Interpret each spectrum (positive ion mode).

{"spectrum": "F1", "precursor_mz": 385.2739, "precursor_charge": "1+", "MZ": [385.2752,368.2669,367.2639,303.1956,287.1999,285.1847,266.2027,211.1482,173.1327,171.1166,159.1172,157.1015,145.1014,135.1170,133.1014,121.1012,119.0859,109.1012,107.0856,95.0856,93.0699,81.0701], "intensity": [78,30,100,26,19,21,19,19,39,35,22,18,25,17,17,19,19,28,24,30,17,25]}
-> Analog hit: Muricholic acid | CC(CCC(=O)O)C1CCC2C3C(O)C(O)C4CC(O)CCC4(C)C3CCC12C | [M+H-2H2O]+ | delta +12.0000 | +C. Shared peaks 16, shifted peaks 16. That gives C25H37O3+. The link is tentative. Retention 4.4 min.
Fragment ions: 385.2752 C25H37O3+ (precursor); 367.2639 C25H35O2+ (loss of H2O); 266.2027 C20H26+•; 211.1482 C16H19+ (loss of C9H18O3); 173.1327 C13H17+; 171.1166 C13H15+; 159.1172 C12H15+; 157.1015 C12H13+; 145.1014 C11H13+; 135.1170 C10H15+; 133.1014 C10H13+; 121.1012 C9H13+; 119.0859 C9H11+; 109.1012 C8H13+; 107.0856 C8H11+; 95.0856 C7H11+; 93.0699 C7H9+; 81.0701 C6H9+

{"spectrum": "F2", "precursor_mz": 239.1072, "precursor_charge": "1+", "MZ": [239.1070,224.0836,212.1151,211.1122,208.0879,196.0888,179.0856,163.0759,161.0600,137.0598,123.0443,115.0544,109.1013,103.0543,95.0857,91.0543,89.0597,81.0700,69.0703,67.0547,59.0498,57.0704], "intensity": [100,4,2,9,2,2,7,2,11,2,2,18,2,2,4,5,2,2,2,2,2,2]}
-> Ion formula C16H15O2+; adduct and structure open. Retention 5.3 min.
Fragment ions: 239.1070 C16H15O2+ (precursor); 224.0836 C15H12O2+•; 211.1122 C15H15O+ (loss of CO); 208.0879 C15H12O+•; 196.0888 C14H12O+•; 179.0856 C14H11+ (loss of C2H4O2); 163.0759 C10H11O2+ (loss of C6H4); 161.0600 C10H9O2+ (loss of C6H6); 137.0598 C8H9O2+ (loss of C8H6); 123.0443 C7H7O2+ (loss of C9H8); 115.0544 C9H7+ (loss of C7H8O2); 103.0543 C8H7+ (loss of C8H8O2); 91.0543 C7H7+ (loss of C9H8O2); 81.0700 C6H9+ (loss of C10H6O2); 69.0703 C5H9+ (loss of C11H6O2); 67.0547 C5H7+ (loss of C11H8O2); 59.0498 C3H7O+ (loss of C13H8O); 57.0704 C4H9+ (loss of C12H6O2)

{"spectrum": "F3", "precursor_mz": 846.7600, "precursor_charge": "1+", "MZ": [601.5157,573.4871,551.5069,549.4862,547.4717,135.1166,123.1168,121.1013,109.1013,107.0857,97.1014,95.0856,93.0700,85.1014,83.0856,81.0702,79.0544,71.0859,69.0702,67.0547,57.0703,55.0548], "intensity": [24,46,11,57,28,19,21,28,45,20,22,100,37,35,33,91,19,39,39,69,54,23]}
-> Likely formula C53H96O6 ([M+NH4]+, ion C53H100NO6+). Likely class: Glycerolipids. Retention 6.7 min.
Fragment ions: 573.4871 C37H65O4+; 551.5069 C35H67O4+; 549.4862 C35H65O4+; 547.4717 C35H63O4+; 135.1166 C10H15+; 123.1168 C9H15+; 121.1013 C9H13+; 109.1013 C8H13+; 107.0857 C8H11+; 97.1014 C7H13+; 95.0856 C7H11+; 93.0700 C7H9+; 85.1014 C6H13+; 83.0856 C6H11+; 81.0702 C6H9+; 79.0544 C6H7+; 71.0859 C5H11+; 69.0702 C5H9+; 67.0547 C5H7+; 57.0703 C4H9+; 55.0548 C4H7+

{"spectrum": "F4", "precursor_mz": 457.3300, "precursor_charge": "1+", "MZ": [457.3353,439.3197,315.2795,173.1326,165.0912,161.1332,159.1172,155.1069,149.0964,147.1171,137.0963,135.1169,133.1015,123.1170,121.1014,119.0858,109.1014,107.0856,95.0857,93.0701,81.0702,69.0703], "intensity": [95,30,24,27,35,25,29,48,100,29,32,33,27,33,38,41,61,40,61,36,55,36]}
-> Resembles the [M+H]+ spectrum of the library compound (CC1(C(=O)O)CCC2(C)CCC3(C)C(=C2C1)CC(=O)C1C2(C)CCC(=O)C(C)(C)C2CCC13C, m/z 469.3312); the precursor differs by -C. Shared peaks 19, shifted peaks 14. Likely C29H44O4, observed as [M+H]+. Treat the relationship as a lead only. Retention 5.1 min.
Fragment ions: 457.3353 C29H45O4+ (precursor); 439.3197 C29H43O3+ (loss of H2O); 173.1326 C13H17+; 161.1332 C12H17+; 159.1172 C12H15+; 149.0964 C10H13O+; 147.1171 C11H15+; 137.0963 C9H13O+; 135.1169 C10H15+; 133.1015 C10H13+; 123.1170 C9H15+; 121.1014 C9H13+; 119.0858 C9H11+; 109.1014 C8H13+; 107.0856 C8H11+; 95.0857 C7H11+; 93.0701 C7H9+; 81.0702 C6H9+; 69.0703 C5H9+

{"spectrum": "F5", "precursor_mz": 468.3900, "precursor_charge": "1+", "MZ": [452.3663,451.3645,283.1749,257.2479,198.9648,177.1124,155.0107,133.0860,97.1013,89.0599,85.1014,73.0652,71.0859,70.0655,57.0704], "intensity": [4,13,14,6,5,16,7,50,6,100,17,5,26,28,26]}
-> Ion formula C24H54NO7+; adduct and structure open. Likely class: Organooxygen compounds. Retention 5.5 min.
Fragment ions: 451.3645 C24H51O7+ (loss of NH3); 283.1749 C12H27O7+ (loss of C12H27N); 257.2479 C16H33O2+; 97.1013 C7H13+; 85.1014 C6H13+; 73.0652 C4H9O+; 71.0859 C5H11+; 57.0704 C4H9+

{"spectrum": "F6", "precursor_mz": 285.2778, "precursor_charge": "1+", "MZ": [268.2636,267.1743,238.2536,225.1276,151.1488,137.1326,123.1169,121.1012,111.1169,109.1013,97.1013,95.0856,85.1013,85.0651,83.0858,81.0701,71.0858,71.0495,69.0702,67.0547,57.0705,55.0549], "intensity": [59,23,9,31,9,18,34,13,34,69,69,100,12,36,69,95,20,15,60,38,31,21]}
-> Ion formula C18H37O2+; adduct and structure open. Likely class: Fatty Acyls. Retention 4.8 min.
Fragment ions: 151.1488 C11H19+ (loss of C7H18O2); 137.1326 C10H17+ (loss of C8H20O2); 123.1169 C9H15+ (loss of C9H22O2); 121.1012 C9H13+ (loss of C9H24O2); 111.1169 C8H15+ (loss of C10H22O2); 109.1013 C8H13+ (loss of C10H24O2); 97.1013 C7H13+ (loss of C11H24O2); 95.0856 C7H11+ (loss of C11H26O2); 85.1013 C6H13+; 85.0651 C5H9O+; 83.0858 C6H11+; 81.0701 C6H9+; 71.0858 C5H11+; 71.0495 C4H7O+; 69.0702 C5H9+; 67.0547 C5H7+; 57.0705 C4H9+; 55.0549 C4H7+

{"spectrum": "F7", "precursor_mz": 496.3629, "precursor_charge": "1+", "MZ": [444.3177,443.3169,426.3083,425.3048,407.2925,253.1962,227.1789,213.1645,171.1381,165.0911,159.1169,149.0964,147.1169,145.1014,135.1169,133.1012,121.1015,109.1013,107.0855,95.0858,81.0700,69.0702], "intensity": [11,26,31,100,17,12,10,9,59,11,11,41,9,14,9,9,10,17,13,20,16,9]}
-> Likely formula C28H46O6 ([M+NH4]+, ion C28H50NO6+). Retention 4.6 min.
Fragment ions: 443.3169 C28H43O4+ (loss of 2 H2O + NH3); 425.3048 C28H41O3+ (loss of H9NO3); 407.2925 C28H39O2+ (loss of H11NO4); 253.1962 C19H25+; 227.1789 C17H23+; 213.1645 C16H21+; 171.1381 C10H19O2+; 165.0911 C10H13O2+; 159.1169 C12H15+; 149.0964 C10H13O+; 147.1169 C11H15+; 145.1014 C11H13+; 135.1169 C10H15+; 133.1012 C10H13+; 121.1015 C9H13+; 109.1013 C8H13+; 107.0855 C8H11+; 95.0858 C7H11+; 81.0700 C6H9+; 69.0702 C5H9+
Candidates for C28H46O6 [M+NH4]+, with the chance of each: 0.14 CC(CC=CC(CO)CC(=O)O)C1CCC2C3C(O)CC4CC(O)CCC4(C)C3CC(O)C12C; 0.06 CCC1C(O)C2C(CC(O)C3(C)C(C(C)CC4(C(=O)O)CC4O)CCC23)C2(C)CCC(O)CC12; 0.80 not listed

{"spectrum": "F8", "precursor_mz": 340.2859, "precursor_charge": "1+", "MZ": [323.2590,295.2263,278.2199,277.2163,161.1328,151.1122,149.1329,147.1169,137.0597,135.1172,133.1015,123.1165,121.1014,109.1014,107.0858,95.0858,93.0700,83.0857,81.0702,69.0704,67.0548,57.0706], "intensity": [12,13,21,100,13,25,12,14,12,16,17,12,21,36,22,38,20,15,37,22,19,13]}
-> Ion formula C20H38NO3+; adduct and structure open. Retention 5.3 min.
Fragment ions: 323.2590 C20H35O3+ (loss of NH3); 295.2263 C18H31O3+ (loss of C2H7N); 277.2163 C18H29O2+ (loss of C2H9NO); 161.1328 C12H17+ (loss of C8H21NO3); 151.1122 C10H15O+ (loss of C10H23NO2); 149.1329 C11H17+ (loss of C9H21NO3); 147.1169 C11H15+ (loss of C9H23NO3); 137.0597 C8H9O2+; 135.1172 C10H15+; 133.1015 C10H13+; 123.1165 C9H15+; 121.1014 C9H13+; 109.1014 C8H13+; 107.0858 C8H11+; 95.0858 C7H11+; 93.0700 C7H9+; 83.0857 C6H11+; 81.0702 C6H9+; 69.0704 C5H9+; 67.0548 C5H7+; 57.0706 C4H9+

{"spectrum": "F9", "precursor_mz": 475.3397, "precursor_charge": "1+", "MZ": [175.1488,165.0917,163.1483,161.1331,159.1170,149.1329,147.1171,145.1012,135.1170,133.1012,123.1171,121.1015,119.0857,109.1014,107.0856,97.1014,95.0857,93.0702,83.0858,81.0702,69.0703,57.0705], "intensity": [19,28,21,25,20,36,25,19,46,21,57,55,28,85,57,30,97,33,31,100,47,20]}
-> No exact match. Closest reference: Ergosterol peroxide, CC(C)C(C)C=CC(C)C1CCC2C1(C)CCC1C23C=CC2(CC(O)CCC12C)OO3 ([M+H]+ 429.3363), shifted by +46.0055 (+CH2O2). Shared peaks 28, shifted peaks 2. Ion C29H47O5+, neutral C29H46O5. The formula is firmer than the structure. Retention 5.8 min.
Fragment ions: 175.1488 C13H19+; 165.0917 C10H13O2+; 163.1483 C12H19+; 161.1331 C12H17+; 159.1170 C12H15+; 149.1329 C11H17+; 147.1171 C11H15+; 145.1012 C11H13+; 135.1170 C10H15+; 133.1012 C10H13+; 123.1171 C9H15+; 121.1015 C9H13+; 119.0857 C9H11+; 109.1014 C8H13+; 107.0856 C8H11+; 97.1014 C7H13+; 95.0857 C7H11+; 93.0702 C7H9+; 83.0858 C6H11+; 81.0702 C6H9+; 69.0703 C5H9+; 57.0705 C4H9+

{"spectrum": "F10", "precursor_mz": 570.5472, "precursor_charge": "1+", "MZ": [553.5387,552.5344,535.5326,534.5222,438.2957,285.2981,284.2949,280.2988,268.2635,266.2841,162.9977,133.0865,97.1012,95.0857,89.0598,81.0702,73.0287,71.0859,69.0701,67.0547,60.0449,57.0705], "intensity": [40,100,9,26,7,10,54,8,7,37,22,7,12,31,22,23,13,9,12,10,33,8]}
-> Lipid Cer 35:0;O3 (C35H71NO4, [M+H]+); chains and positions are not fixed. Retention 7.1 min.
Fragment ions: 552.5344 C35H70NO3+ (loss of H2O); 534.5222 C35H68NO2+ (loss of 2 H2O); 284.2949 C18H38NO+; 280.2988 C19H38N+; 268.2635 C17H34NO+; 266.2841 C18H36N+; 97.1012 C7H13+; 95.0857 C7H11+; 81.0702 C6H9+; 73.0287 C3H5O2+; 71.0859 C5H11+; 69.0701 C5H9+; 67.0547 C5H7+; 60.0449 C2H6NO+; 57.0705 C4H9+

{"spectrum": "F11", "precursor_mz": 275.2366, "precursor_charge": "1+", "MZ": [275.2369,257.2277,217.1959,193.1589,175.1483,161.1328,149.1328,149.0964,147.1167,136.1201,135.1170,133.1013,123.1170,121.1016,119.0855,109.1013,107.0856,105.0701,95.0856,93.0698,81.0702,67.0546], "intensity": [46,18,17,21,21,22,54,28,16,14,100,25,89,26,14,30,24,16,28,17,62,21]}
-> Ion formula C19H31O+; adduct and structure open. Retention 5.1 min.
Fragment ions: 275.2369 C19H31O+ (precursor); 257.2277 C19H29+ (loss of H2O); 217.1959 C16H25+ (loss of C3H6O); 193.1589 C13H21O+ (loss of C6H10); 175.1483 C13H19+ (loss of C6H12O); 161.1328 C12H17+ (loss of C7H14O); 149.1328 C11H17+ (loss of C8H14O); 149.0964 C10H13O+ (loss of C9H18); 147.1167 C11H15+ (loss of C8H16O); 135.1170 C10H15+ (loss of C9H16O); 133.1013 C10H13+ (loss of C9H18O); 123.1170 C9H15+ (loss of C10H16O); 121.1016 C9H13+ (loss of C10H18O); 119.0855 C9H11+ (loss of C10H20O); 109.1013 C8H13+ (loss of C11H18O); 107.0856 C8H11+ (loss of C11H20O); 105.0701 C8H9+ (loss of C11H22O); 95.0856 C7H11+ (loss of C12H20O); 93.0698 C7H9+ (loss of C12H22O); 81.0702 C6H9+ (loss of C13H22O); 67.0546 C5H7+

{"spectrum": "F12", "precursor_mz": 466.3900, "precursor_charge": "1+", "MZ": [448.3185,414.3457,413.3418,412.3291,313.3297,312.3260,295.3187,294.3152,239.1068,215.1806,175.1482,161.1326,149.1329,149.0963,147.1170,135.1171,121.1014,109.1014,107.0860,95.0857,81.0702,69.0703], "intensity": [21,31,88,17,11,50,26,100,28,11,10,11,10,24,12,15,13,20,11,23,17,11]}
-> Ion formula C28H52NO4+; adduct and structure open. Likely class: Steroids and steroid derivatives. Retention 5.4 min.
Fragment ions: 413.3418 C28H45O2+ (loss of 2 H2O + NH3); 312.3260 C20H42NO+ (loss of C8H10O3); 294.3152 C20H40N+ (loss of C8H12O4); 215.1806 C16H23+; 175.1482 C13H19+; 161.1326 C12H17+; 149.1329 C11H17+; 149.0963 C10H13O+; 147.1170 C11H15+; 135.1171 C10H15+; 121.1014 C9H13+; 109.1014 C8H13+; 107.0860 C8H11+; 95.0857 C7H11+; 81.0702 C6H9+; 69.0703 C5H9+

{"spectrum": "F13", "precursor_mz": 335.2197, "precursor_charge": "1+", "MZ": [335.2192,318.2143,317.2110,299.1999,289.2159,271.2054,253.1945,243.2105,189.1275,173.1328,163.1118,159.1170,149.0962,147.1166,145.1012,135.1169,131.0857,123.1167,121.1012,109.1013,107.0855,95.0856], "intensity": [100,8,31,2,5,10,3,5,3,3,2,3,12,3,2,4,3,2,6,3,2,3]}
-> [M+H]+ of C20H30O4; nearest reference C=CC1(C)CC(O)C2(CCC3C(C)(C(=O)O)CCCC3(C)C2=O)C1, or a close isomer. Class: Organic oxygen compounds / Organooxygen compounds. Retention 4.9 min.
Fragment ions: 335.2192 C20H31O4+ (precursor); 317.2110 C20H29O3+ (loss of H2O); 299.1999 C20H27O2+ (loss of 2 H2O); 289.2159 C19H29O2+ (loss of CH2O2); 271.2054 C19H27O+ (loss of CH2O2 + H2O); 253.1945 C19H25+ (loss of CH6O4); 243.2105 C18H27+ (loss of C2H4O4); 173.1328 C13H17+ (loss of C7H14O4); 163.1118 C11H15O+ (loss of C9H16O3); 159.1170 C12H15+ (loss of C8H16O4); 149.0962 C10H13O+ (loss of C10H18O3); 147.1166 C11H15+ (loss of C9H16O4); 145.1012 C11H13+ (loss of C9H18O4); 135.1169 C10H15+; 131.0857 C10H11+; 123.1167 C9H15+; 121.1012 C9H13+; 109.1013 C8H13+; 107.0855 C8H11+

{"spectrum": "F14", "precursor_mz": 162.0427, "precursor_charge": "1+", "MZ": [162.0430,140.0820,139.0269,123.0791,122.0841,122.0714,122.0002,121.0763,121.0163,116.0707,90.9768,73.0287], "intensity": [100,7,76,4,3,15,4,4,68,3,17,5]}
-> Unassigned. Retention 6.9 min.

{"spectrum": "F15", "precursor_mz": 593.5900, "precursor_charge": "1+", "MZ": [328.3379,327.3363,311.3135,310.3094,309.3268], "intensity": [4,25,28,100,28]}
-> Unknown. Retention 6.3 min.

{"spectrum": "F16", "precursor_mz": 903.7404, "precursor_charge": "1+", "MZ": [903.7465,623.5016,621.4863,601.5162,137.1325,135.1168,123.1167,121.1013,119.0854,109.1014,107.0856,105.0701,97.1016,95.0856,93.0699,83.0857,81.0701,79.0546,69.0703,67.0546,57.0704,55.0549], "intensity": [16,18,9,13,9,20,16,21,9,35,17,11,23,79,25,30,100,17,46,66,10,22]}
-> Likely formula C57H100O6 ([M+Na]+, ion C57H100NaO6+). Likely class: Glycerolipids. Retention 7.5 min.
Fragment ions: 903.7465 C57H100NaO6+ (precursor); 137.1325 C10H17+; 135.1168 C10H15+; 123.1167 C9H15+; 121.1013 C9H13+; 119.0854 C9H11+; 109.1014 C8H13+; 107.0856 C8H11+; 105.0701 C8H9+; 97.1016 C7H13+; 95.0856 C7H11+; 93.0699 C7H9+; 83.0857 C6H11+; 81.0701 C6H9+; 79.0546 C6H7+; 69.0703 C5H9+; 67.0546 C5H7+; 57.0704 C4H9+; 55.0549 C4H7+

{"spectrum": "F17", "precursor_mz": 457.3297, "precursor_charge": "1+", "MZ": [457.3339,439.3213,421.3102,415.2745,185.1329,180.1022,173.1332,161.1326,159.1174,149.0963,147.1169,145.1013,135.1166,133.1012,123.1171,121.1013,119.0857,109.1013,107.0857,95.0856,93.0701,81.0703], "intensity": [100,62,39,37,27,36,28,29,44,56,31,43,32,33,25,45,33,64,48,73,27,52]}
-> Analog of 9-acetyl-17-hydroxy-10,14-dimethyl-20-oxahexacyclo[11.9.0.0<2,10>.0<4,9>.0<14, 19>.0<19,21>]docosane (CC(=O)C12CCCCC1CC1C3CC4OC45CC(O)CCC5(C)C3CCC12C); mass difference +70.0419, +C4H6O. (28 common, 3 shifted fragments) Likely C29H44O4, observed as [M+H]+. The scaffold is a hypothesis. Retention 4.7 min.
Fragment ions: 457.3339 C29H45O4+ (precursor); 439.3213 C29H43O3+ (loss of H2O); 421.3102 C29H41O2+ (loss of 2 H2O); 185.1329 C14H17+; 173.1332 C13H17+; 161.1326 C12H17+; 159.1174 C12H15+; 149.0963 C10H13O+; 147.1169 C11H15+; 145.1013 C11H13+; 135.1166 C10H15+; 133.1012 C10H13+; 121.1013 C9H13+; 119.0857 C9H11+; 109.1013 C8H13+; 107.0857 C8H11+; 95.0856 C7H11+; 93.0701 C7H9+; 81.0703 C6H9+

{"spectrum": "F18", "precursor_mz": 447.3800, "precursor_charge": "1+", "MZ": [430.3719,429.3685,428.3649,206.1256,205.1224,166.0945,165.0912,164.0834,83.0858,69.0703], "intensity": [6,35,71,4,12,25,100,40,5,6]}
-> Ion formula C24H51N2O5+; adduct and structure open. This ion alone may not settle the call. Retention 5.9 min.
Fragment ions: 205.1224 C13H17O2+; 165.0912 C10H13O2+; 164.0834 C10H12O2+•; 83.0858 C6H11+; 69.0703 C5H9+

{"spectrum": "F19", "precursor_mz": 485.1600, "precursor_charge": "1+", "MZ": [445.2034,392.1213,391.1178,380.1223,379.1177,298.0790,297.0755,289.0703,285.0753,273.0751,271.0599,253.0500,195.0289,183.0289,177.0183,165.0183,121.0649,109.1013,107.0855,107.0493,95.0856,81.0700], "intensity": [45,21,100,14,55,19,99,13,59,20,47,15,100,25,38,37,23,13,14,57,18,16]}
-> Likely formula C29H24O7 ([M+H]+, ion C29H25O7+). Likely class: Diarylheptanoids. Retention 5.0 min.
Fragment ions: 391.1178 C23H19O6+ (loss of C6H6O); 379.1177 C22H19O6+ (loss of C7H6O); 297.0755 C17H13O5+ (loss of C12H12O2); 289.0703 C15H13O6+ (loss of C14H12O); 285.0753 C16H13O5+; 273.0751 C15H13O5+; 271.0599 C15H11O5+; 253.0500 C15H9O4+; 195.0289 C9H7O5+; 183.0289 C8H7O5+; 177.0183 C9H5O4+; 165.0183 C8H5O4+; 121.0649 C8H9O+; 109.1013 C8H13+; 107.0855 C8H11+; 107.0493 C7H7O+; 95.0856 C7H11+; 81.0700 C6H9+

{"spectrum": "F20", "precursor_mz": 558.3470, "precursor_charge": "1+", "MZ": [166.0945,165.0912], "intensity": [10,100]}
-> Likely formula C29H48O7S ([M+NH4]+, ion C29H52NO7S+). Likely class: Prenol lipids. Retention 6.1 min.
Fragment ions: 165.0912 C10H13O2+
Candidates for C29H48O7S [M+NH4]+, with the chance of each: 0.18 Cc1c(C)c2c(c(C)c1OS(=O)(=O)O)CCC(C)(CCCC(C)CCCC(C)CCCC(C)C(=O)O)O2 (in silico); 0.82 not listed

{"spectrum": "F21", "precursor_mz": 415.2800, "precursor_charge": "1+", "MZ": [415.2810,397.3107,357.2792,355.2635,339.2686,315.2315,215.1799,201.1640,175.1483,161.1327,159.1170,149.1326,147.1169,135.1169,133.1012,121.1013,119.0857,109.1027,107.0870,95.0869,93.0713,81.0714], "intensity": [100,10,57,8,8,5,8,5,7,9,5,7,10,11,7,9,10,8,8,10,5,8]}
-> Ion formula C24H40NaO4+; adduct and structure open. Retention 5.0 min.
Fragment ions: 415.2810 C24H40NaO4+ (precursor); 339.2686 C24H35O+ (loss of H5NaO3); 215.1799 C16H23+; 201.1640 C15H21+; 175.1483 C13H19+; 161.1327 C12H17+; 159.1170 C12H15+; 149.1326 C11H17+; 147.1169 C11H15+; 135.1169 C10H15+; 133.1012 C10H13+; 121.1013 C9H13+; 119.0857 C9H11+

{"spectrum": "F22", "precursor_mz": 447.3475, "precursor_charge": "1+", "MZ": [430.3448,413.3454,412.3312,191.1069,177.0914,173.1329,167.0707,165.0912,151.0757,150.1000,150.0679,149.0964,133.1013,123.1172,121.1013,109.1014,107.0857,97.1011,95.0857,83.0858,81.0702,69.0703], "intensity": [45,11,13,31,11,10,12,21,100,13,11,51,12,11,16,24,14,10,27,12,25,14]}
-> Ion formula C28H47O4+; adduct and structure open. Likely class: Prenol lipids. Retention 5.6 min.
Fragment ions: 430.3448 C28H46O3+•; 191.1069 C12H15O2+; 177.0914 C11H13O2+; 173.1329 C13H17+; 167.0707 C9H11O3+; 165.0912 C10H13O2+; 151.0757 C9H11O2+; 150.0679 C9H10O2+•; 149.0964 C10H13O+; 133.1013 C10H13+; 123.1172 C9H15+; 121.1013 C9H13+; 109.1014 C8H13+; 107.0857 C8H11+; 97.1011 C7H13+; 95.0857 C7H11+; 83.0858 C6H11+; 81.0702 C6H9+; 69.0703 C5H9+

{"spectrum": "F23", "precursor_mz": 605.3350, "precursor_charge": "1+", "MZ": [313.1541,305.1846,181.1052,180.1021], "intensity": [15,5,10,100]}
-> Unknown. Retention 4.8 min.

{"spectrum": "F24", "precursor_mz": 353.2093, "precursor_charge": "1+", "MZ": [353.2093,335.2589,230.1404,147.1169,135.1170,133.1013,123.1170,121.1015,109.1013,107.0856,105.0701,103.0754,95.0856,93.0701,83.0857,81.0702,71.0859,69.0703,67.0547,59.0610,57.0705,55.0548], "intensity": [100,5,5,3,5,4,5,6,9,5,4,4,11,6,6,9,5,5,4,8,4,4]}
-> Tentative composition C21H30NaO3+. Retention 5.3 min.
Fragment ions: 353.2093 C21H30NaO3+ (precursor); 147.1169 C11H15+; 135.1170 C10H15+; 133.1013 C10H13+; 123.1170 C9H15+; 121.1015 C9H13+; 109.1013 C8H13+; 107.0856 C8H11+; 105.0701 C8H9+; 103.0754 C5H11O2+; 95.0856 C7H11+; 93.0701 C7H9+; 83.0857 C6H11+; 81.0702 C6H9+; 71.0859 C5H11+; 69.0703 C5H9+; 67.0547 C5H7+; 57.0705 C4H9+; 55.0548 C4H7+

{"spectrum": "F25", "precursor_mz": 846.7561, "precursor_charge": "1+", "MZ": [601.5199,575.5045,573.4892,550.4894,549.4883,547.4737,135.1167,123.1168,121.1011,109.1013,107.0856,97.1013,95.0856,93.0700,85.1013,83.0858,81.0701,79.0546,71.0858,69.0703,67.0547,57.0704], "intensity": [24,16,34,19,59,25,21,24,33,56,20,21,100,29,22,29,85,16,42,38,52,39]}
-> triacylglycerol; TG 50:3; C53H96O6; [M+NH4]+. Retention 6.3 min.
Fragment ions: 601.5199 C39H69O4+; 575.5045 C37H67O4+; 573.4892 C37H65O4+; 549.4883 C35H65O4+; 547.4737 C35H63O4+; 135.1167 C10H15+; 123.1168 C9H15+; 121.1011 C9H13+; 109.1013 C8H13+; 107.0856 C8H11+; 97.1013 C7H13+; 95.0856 C7H11+; 93.0700 C7H9+; 85.1013 C6H13+; 83.0858 C6H11+; 81.0701 C6H9+; 79.0546 C6H7+; 71.0858 C5H11+; 69.0703 C5H9+; 67.0547 C5H7+; 57.0704 C4H9+

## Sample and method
Organism: Rattus norvegicus
Acquired on: Q Exactive
Material: feces
Project: ONR RatStudy
Keywords: Sleep Deprivation
MassIVE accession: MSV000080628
